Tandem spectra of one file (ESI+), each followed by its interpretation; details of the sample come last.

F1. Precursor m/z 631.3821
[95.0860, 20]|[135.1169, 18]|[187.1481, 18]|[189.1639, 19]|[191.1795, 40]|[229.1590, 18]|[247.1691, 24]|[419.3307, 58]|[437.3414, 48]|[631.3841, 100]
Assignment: Assigned ions: 437.3414 C30H45O2+, 419.3307 C30H43O+, 247.1691 C16H23O2+, 191.1795 C14H23+, 189.1639 C14H21+, 95.0860 C7H11+. Ion formula C36H55O9+; adduct and structure open. Eluted at 406 s.

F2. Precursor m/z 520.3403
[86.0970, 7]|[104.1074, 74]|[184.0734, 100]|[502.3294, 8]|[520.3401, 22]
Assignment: Main product ions: 502.3294 C26H49NO6P+, 184.0734 C5H15NO4P+, 104.1074 C5H14NO+. Fragments are those of a lysophosphatidylcholine. Mass fits LPC 18:2, C26H50NO7P, as [M+H]+. Eluted at 472 s.

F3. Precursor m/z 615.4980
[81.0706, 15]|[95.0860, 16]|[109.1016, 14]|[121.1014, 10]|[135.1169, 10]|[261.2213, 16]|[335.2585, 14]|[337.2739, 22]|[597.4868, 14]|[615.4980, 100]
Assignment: Main product ions: 337.2739 C21H37O3+, 261.2213 C18H29O+. Likely formula C39H66O5 ([M+H]+, ion C39H67O5+). Class: Glycerolipids. Eluted at 467 s.

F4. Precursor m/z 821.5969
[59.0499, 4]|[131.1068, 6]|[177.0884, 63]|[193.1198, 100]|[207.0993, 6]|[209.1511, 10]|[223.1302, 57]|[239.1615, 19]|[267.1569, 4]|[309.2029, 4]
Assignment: No annotation. Eluted at 507 s.

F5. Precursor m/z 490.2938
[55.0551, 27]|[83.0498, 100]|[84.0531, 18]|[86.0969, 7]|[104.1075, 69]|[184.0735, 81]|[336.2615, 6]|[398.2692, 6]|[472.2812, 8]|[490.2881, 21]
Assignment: Main product ions: 184.0735 C5H15NO4P+, 83.0498 C5H7O+. Fragments are those of a lysophosphatidylcholine. Mass fits LPC 16:3, C24H44NO7P, as [M+H]+. Double-bond position and branching are not determined. Eluted at 432 s.

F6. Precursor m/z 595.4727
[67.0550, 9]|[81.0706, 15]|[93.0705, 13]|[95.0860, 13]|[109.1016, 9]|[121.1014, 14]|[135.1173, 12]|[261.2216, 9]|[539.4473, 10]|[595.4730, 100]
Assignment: Main product ions: 121.1014 C9H13+, 81.0706 C6H9+. Ion formula C39H63O4+; adduct and structure open. Class: Glycerolipids. Eluted at 461 s.

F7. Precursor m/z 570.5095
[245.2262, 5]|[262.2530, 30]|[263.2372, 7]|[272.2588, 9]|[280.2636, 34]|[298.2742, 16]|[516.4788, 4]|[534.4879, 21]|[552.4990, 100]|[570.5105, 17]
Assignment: Peaks explained: 552.4990 C34H66NO4+, 280.2636 C18H34NO+. Ion formula C34H68NO5+; adduct and structure open. Eluted at 466 s.

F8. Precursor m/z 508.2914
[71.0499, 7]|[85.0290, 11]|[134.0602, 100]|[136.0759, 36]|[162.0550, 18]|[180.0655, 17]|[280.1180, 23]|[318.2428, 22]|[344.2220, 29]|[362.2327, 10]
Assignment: Fragment formulas: 344.2220 C21H30NO3+, 136.0759 C8H10NO+, 134.0602 C8H8NO+. Likely formula C27H41NO8 ([M+H]+, ion C27H42NO8+). Eluted at 464 s.
Candidates for C27H41NO8 [M+H]+, with the chance of each: CCCCCCCCCCCC(=O)NC(=Cc1ccc(OC2OC(C)C(O)C(O)C2O)cc1)C(=O)O (in silico), p=19% | not listed, p=81%

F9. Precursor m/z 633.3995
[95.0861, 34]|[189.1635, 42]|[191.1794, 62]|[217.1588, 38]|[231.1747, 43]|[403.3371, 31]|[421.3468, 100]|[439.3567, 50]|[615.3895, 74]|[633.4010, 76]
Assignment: Peaks explained: 615.3895 C36H55O8+, 439.3567 C30H47O2+, 421.3468 C30H45O+, 191.1794 C14H23+. Ion formula C36H57O9+; adduct and structure open. Eluted at 436 s.

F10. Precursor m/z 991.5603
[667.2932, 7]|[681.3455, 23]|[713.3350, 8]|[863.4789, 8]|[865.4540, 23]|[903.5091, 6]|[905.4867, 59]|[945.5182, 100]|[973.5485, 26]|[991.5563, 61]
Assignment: No confident match or formula. Eluted at 496 s.

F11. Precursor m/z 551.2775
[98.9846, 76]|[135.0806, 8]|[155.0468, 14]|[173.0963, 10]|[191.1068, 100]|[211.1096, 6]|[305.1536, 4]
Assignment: Peaks explained: 211.1096 C8H20O4P+, 191.1068 C12H15O2+, 173.0963 C12H13O+, 155.0468 C4H12O4P+, 135.0806 C9H11O+, 98.9846 H4O4P+. Likely formula C29H43O8P ([M+H]+, ion C29H44O8P+). Eluted at 485 s.
Candidates for C29H43O8P [M+H]+, with the chance of each: CCCCOP(=O)(OCCCC)OCC(O)COc1ccc(C(C)(C)c2ccc(OCC3CO3)cc2)cc1 (in silico), p=20% | not listed, p=80%

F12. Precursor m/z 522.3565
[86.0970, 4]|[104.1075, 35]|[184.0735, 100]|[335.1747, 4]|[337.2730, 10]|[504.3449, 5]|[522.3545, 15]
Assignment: Fragment formulas: 184.0735 C5H15NO4P+, 104.1075 C5H14NO+. Lipid: LPC 18:1 (C26H52NO7P, [M+H]+). Eluted at 511 s.

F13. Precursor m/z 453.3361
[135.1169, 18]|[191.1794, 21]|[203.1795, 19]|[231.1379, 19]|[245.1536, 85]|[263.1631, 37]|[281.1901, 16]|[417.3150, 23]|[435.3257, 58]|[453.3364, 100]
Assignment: Fragments: 435.3257 C30H43O2+, 245.1536 C16H21O2+. Ion formula C30H45O3+; adduct and structure open. Eluted at 402 s.

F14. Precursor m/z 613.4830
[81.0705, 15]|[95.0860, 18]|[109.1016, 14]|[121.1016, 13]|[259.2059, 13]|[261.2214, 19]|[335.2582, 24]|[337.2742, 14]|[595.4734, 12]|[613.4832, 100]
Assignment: Likely formula C39H64O5 ([M+H]+, ion C39H65O5+). Class: Glycerolipids. Eluted at 447 s.

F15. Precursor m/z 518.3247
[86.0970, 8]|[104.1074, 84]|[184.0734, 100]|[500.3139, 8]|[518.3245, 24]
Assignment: Main product ions: 500.3139 C26H47NO6P+, 184.0734 C5H15NO4P+, 104.1074 C5H14NO+, 86.0970 C5H12N+. Level 3: LPC 18:3 | C26H48NO7P | [M+H]+. Eluted at 455 s.

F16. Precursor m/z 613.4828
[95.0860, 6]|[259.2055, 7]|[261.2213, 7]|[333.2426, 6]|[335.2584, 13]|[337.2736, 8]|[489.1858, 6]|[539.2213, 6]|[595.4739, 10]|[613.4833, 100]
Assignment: Fragment formulas: 595.4739 C39H63O4+, 335.2584 C21H35O3+. Ion formula C39H65O5+; adduct and structure open. Class: Glycerolipids. Eluted at 468 s.

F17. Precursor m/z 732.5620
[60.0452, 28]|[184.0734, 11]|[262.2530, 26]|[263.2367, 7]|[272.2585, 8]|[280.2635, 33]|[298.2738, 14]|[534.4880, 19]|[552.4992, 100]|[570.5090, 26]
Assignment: Peaks explained: 570.5090 C34H68NO5+, 552.4992 C34H66NO4+, 534.4880 C34H64NO3+, 280.2635 C18H34NO+, 262.2530 C18H32N+, 60.0452 C2H6NO+. Likely formula C40H77NO10 ([M+H]+, ion C40H78NO10+). Eluted at 495 s.

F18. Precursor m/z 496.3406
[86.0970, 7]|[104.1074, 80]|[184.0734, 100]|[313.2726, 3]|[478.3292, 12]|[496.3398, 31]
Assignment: Fragment formulas: 478.3292 C24H49NO6P+, 184.0734 C5H15NO4P+, 104.1074 C5H14NO+, 86.0970 C5H12N+. [M+H]+ of LPC 16:0, C24H50NO7P (rule-based lipid annotation). Eluted at 517 s.

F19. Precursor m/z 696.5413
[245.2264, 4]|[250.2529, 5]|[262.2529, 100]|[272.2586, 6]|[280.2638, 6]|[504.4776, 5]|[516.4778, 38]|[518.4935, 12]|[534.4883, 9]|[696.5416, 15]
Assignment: Assigned ions: 516.4778 C34H62NO2+, 262.2529 C18H32N+. Likely formula C40H73NO8 ([M+H]+, ion C40H74NO8+). Eluted at 451 s.

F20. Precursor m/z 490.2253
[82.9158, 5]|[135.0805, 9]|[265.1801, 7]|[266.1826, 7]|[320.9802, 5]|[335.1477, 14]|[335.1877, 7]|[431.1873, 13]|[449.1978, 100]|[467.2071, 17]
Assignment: No annotation. Eluted at 509 s.

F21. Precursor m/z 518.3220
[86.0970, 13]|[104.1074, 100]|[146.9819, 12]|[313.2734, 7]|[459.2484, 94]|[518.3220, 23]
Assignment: The precursor loses C3H9N (trimethylamine) to 459.2484. Characteristic ions: 104.1074 choline. LPC 16:0, C24H50NO7P, [M+Na]+ (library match). Compound class: lysophosphatidylcholine. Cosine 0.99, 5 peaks. Eluted at 505 s.

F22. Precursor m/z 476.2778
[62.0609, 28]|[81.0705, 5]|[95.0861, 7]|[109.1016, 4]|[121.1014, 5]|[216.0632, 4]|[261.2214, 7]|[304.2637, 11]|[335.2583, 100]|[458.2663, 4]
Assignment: Fragments: 335.2583 C21H35O3+, 304.2637 C20H34NO+, 62.0609 C2H8NO+. Lipid: LPE 18:3 (C23H42NO7P, [M+H]+). Eluted at 453 s.

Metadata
Species: Eryngium yuccifolium
Acquired on: Orbitrap Fusion
Material: leaf
Setting: botanical garden, adult live plants
Dataset: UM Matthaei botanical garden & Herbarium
